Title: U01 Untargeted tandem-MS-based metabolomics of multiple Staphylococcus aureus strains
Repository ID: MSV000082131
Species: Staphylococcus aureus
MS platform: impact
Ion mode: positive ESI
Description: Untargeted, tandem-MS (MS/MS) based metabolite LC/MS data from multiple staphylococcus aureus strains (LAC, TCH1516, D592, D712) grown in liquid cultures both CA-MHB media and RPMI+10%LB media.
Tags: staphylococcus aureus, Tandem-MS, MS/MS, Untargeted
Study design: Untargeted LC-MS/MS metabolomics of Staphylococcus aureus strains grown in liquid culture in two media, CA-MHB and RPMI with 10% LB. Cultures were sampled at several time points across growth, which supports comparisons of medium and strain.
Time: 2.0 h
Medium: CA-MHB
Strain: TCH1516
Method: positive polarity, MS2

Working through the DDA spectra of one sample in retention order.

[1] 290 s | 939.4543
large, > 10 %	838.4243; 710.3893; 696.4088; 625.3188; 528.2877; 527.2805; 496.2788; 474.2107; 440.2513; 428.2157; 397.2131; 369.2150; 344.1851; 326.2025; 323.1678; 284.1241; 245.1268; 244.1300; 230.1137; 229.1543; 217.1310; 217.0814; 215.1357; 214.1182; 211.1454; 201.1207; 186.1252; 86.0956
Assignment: No annotation.

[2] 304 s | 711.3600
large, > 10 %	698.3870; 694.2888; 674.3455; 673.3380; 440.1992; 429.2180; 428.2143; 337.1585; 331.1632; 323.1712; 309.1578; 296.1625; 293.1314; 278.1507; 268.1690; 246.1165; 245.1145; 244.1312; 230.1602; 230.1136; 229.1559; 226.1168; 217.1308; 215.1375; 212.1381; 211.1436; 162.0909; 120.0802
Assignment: Unknown.

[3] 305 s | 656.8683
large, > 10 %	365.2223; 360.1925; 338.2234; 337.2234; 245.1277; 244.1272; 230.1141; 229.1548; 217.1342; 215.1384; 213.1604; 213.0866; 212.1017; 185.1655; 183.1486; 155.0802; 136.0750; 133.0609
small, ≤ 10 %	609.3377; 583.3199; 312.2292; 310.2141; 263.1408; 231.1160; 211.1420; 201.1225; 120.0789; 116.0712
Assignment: Unknown.

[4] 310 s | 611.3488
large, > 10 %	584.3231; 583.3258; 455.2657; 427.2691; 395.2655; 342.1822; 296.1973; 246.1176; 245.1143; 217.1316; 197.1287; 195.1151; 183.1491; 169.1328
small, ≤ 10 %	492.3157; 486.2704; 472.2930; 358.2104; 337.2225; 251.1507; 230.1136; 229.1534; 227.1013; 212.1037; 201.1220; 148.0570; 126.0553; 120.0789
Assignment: Unknown.

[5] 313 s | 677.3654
large, > 10 %	677.3712; 484.2959; 399.2025; 377.2269; 376.2235; 371.2050; 302.1505; 284.1400; 279.1716; 274.1578 [C20H20N+]; 245.1294; 230.1151; 229.1543 [C11H21N2O3+]; 217.1340 [C13H17N2O+]; 211.1442 [C11H19N2O2+]; 183.1487 [C10H19N2O+]; 155.0811 [C7H11N2O2+]; 127.0863 [C6H11N2O+]; 120.0799 [C8H10N+]
small, ≤ 10 %	527.2834; 400.2053 [C18H30N3O7+]; 263.1443 [C8H19N6O4+]; 252.1377 [C17H18NO+]; 244.1274 [C10H18N3O4+]; 227.1005 [C10H15N2O4+]; 226.1164 [C10H16N3O3+]; 212.1498; 184.1522
Assignment: C36H49N6O7+; most likely C36H48N6O7 as [M+H]+. No structure assigned. Likely class: Polypeptides. (p = 0.93).
Ranked candidates for C36H48N6O7 [M+H]+: CC(C)CC(NC(=O)C1CCCN1C(=O)C(Cc1ccccc1)NC(=O)C1CCCN1C(=O)CN)C(=O)NC(Cc1ccccc1)C(=O)O (in silico), p=7%; CCC(C)C(NC(=O)C1CCCN1C(=O)C(Cc1ccccc1)NC(=O)C1CCCN1C(=O)CN)C(=O)NC(Cc1ccccc1)C(=O)O (in silico), p=4%; not listed, p=89%

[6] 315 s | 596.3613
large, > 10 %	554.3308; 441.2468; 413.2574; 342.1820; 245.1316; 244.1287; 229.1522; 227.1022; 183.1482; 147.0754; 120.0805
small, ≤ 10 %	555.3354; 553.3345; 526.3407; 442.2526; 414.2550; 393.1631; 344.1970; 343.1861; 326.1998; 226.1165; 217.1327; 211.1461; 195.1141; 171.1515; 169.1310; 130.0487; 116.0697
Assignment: Unassigned.

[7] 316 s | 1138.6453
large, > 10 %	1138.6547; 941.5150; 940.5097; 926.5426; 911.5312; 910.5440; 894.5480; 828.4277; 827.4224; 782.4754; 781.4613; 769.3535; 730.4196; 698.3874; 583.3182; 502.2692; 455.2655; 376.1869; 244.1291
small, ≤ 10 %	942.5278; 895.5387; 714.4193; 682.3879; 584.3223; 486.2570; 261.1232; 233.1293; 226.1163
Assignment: Unassigned.

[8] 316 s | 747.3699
large, > 10 %	469.2438; 376.1868; 261.1233 [C14H17N2O3+]; 234.1315; 233.1284 [C13H17N2O2+]
small, ≤ 10 %	633.3139; 632.3075 [C34H42N5O7+ loss of C5H9NO2]; 605.3132; 604.3130; 489.2726; 470.2472; 441.2481; 377.1904; 374.2073; 373.1958; 372.1921; 346.2151; 344.1977; 280.1371; 279.1337; 262.1263; 235.1344; 231.1121; 211.1436; 136.0755; 116.0700 [C5H10NO2+]; 86.0974
Assignment: C39H51N6O9+; most likely C39H50N6O9 as [M+H]+. No structure assigned. (p = 0.96)

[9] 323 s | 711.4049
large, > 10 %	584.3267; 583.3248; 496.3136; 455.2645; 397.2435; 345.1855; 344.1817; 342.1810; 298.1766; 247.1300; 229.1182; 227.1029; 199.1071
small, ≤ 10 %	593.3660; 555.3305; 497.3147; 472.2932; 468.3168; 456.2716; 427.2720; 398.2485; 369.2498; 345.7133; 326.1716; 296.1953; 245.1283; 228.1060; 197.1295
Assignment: No confident match or formula.

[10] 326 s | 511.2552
large, > 10 %	283.1078 [C16H15N2O3+]; 256.1163; 255.1126 [C15H15N2O2+]; 229.1556; 228.1217; 227.1176 [C14H15N2O+]; 130.0664
small, ≤ 10 %	483.2625; 380.1660; 285.1172; 284.1096; 261.1307; 250.1389; 230.1586; 183.1440; 158.0589; 136.0738
Assignment: C27H35N4O6+; most likely C27H34N4O6 as [M+H]+. No structure assigned. (p = 0.96)

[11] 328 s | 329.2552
large, > 10 %	329.2542 [precursor]; 312.2265 [C16H30N3O3+ loss of NH3]; 271.2078; 270.2065 [C15H28NO3+ from *CCCC(NC(=O)CCCCCCCCC)C(=O)O]; 269.2189 [C15H29N2O2+ loss of CH4N2O]; 175.1188 [C6H15N4O2+ from *NC(CCCN=C(N)N)C(=O)O]; 172.1688 [C10H22NO+ from *NC(=O)CCCCCCCCC]; 158.0928; 130.0950; 116.0698 [C5H10NO2+]; 112.0854 [C5H10N3+]
small, ≤ 10 %	313.2346; 267.2574; 226.2045; 224.2007 [C14H26NO+ loss of C2H7N3O2]; 208.2094; 185.0762; 176.1199; 159.0958; 157.1069 [C6H13N4O+ loss of C10H20O2]; 155.1427 [C10H19O+ from *C(=O)CCCCCCCCC]; 117.0726; 115.0855 [C5H11N2O+]; 114.0996; 113.0897; 113.0690 [C5H9N2O+]; 95.0875; 81.0712
Assignment: Putatively C10:0 N-Acyl Arginine (C16H32N4O3, [M+H]+): CCCCCCCCCC(=O)NC(CCCN=C(N)N)C(=O)O

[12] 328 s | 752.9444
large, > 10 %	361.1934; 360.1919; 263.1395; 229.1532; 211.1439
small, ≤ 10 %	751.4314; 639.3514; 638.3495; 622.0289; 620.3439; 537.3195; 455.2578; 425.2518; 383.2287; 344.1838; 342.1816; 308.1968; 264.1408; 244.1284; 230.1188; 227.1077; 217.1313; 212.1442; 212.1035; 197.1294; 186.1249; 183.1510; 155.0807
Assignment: No confident match or formula.

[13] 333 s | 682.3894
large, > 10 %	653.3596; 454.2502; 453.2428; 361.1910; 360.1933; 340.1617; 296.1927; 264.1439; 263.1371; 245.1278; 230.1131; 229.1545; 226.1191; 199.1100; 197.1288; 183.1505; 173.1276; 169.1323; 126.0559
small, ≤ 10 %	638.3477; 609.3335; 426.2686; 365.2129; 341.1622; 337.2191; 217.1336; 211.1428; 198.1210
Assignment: Unknown.

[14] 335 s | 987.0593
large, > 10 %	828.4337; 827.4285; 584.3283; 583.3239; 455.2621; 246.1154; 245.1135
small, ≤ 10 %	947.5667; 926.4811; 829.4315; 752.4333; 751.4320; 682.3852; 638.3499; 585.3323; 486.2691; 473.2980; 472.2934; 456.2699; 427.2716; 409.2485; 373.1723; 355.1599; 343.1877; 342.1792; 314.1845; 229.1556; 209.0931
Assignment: No annotation.

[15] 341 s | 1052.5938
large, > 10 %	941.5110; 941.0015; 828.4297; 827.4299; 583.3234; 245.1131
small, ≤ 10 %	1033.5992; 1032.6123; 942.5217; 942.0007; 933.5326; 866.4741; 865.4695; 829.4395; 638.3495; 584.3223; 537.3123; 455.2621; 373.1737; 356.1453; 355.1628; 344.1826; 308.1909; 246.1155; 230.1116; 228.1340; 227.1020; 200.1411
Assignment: Not annotated.

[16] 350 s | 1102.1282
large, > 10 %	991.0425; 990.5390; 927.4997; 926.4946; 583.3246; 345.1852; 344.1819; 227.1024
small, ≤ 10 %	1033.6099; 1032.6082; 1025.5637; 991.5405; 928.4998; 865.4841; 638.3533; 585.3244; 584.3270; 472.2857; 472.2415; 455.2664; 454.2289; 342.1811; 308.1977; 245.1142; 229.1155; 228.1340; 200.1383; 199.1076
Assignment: No confident match or formula.

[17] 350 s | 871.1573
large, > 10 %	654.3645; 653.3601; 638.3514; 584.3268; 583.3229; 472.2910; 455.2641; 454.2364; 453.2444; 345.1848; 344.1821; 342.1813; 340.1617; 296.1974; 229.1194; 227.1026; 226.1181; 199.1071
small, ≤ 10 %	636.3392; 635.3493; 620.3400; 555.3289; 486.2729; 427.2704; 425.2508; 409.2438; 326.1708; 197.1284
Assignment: Unknown.

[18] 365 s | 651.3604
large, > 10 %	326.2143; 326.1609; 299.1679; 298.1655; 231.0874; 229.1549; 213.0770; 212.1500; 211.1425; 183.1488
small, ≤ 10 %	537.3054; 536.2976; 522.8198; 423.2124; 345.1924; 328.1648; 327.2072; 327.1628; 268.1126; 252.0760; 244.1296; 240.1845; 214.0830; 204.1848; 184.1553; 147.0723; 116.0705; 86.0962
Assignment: No annotation.

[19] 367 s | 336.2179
large, > 10 %	165.0550 [C9H9O3+ from *C(Cc1ccc(O)cc1)C(=O)O]; 147.0416; 136.0757 [C8H10NO+ tyrosine immonium]; 123.0436 [C7H7O2+]; 119.0502
small, ≤ 10 %	290.2279; 277.1725; 255.1199; 249.0827; 201.0774; 191.0051; 183.0852; 182.0789 [C9H12NO3+ from *NC(Cc1ccc(O)cc1)C(=O)O]; 166.0602; 165.0209; 161.0513; 159.1167; 148.0458; 143.0911; 137.9651; 137.1278; 137.0797; 135.1082; 120.0535; 118.0651 [C8H8N+]; 111.0403; 107.0459; 91.0548 [C7H7+ benzyl/tropylium]
Assignment: [M+H]+, C19H29NO4, CCCCCCCCCC(=O)NC(Cc1ccc(O)cc1)C(=O)O, C10:0 N-Acyl Tyrosine [level 2]. Compound class: Organic acids and derivatives > Carboxylic acids and derivatives.

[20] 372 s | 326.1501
large, > 10 %	280.1452 [C17H18N3O+ loss of CH2O2]; 224.0805 [C13H10N3O+ loss of C5H10O2]; 213.0676 [C17H9+ loss of CH11N3O3]; 195.0557 [C12H7N2O+ loss of C6H13NO2]; 185.0697 [C11H9N2O+ loss of C7H11NO2]; 167.0606 [C11H7N2+ loss of C7H13NO3]
small, ≤ 10 %	281.1824; 281.1441; 275.1976; 262.1319 [C17H16N3+ loss of CH2O2 + H2O]; 247.1068; 214.0698; 212.0804 [C12H10N3O+ loss of C6H10O2]; 208.1100; 199.1848; 199.1055; 199.0673; 196.0587; 186.0695; 179.1089; 177.1641; 168.0606; 149.0907; 121.0290; 110.1034; 107.0471; 101.0564
Assignment: C18H20N3O3+; most likely C18H19N3O3 as [M+H]+. No structure assigned. (p = 0.96).
Ranked candidates for C18H19N3O3 [M+H]+: CC(C)CC(NC(=O)c1cc2c(cn1)[nH]c1ccccc12)C(=O)O, p=51%; CCC(C)C(NC(=O)c1cc2c(cn1)[nH]c1ccccc12)C(=O)O, p=7%; not listed, p=42%
